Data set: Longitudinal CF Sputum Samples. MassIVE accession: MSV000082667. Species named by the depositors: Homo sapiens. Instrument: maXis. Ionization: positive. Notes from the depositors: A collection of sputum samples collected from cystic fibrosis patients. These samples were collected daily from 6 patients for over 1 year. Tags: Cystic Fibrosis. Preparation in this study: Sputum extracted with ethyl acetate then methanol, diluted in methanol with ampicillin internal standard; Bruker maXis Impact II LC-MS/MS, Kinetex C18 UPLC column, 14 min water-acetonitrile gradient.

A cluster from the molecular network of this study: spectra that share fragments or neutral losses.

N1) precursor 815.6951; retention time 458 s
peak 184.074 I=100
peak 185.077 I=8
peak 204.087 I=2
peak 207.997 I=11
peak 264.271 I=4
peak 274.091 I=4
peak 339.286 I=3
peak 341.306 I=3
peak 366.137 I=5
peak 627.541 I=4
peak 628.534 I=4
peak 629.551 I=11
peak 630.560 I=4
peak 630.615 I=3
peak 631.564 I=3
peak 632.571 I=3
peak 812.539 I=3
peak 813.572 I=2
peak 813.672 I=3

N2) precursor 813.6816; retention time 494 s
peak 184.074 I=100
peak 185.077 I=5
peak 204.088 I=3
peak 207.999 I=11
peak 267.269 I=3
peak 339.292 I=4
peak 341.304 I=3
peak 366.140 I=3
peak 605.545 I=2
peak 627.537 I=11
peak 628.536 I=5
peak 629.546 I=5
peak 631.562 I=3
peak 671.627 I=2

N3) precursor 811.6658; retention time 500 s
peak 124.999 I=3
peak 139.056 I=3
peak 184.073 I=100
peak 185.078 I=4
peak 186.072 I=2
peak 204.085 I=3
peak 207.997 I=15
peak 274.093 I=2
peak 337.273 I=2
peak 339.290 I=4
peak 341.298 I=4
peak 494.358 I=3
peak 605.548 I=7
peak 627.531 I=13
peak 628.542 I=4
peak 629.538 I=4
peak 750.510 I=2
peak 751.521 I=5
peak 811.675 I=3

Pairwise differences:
N2 = N3 +H2 (2.016)
N1 = N2 +H2 (2.014)

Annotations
N3: SM 42:3;O2, C47H91N2O6P, [M+H]+; sphingomyelin by its class-specific fragments.
N2: Level 3: SM 42:2;O2 | C47H93N2O6P | [M+H]+.
N1: sphingomyelin; SM 42:1;O2; C47H95N2O6P; [M+H]+.
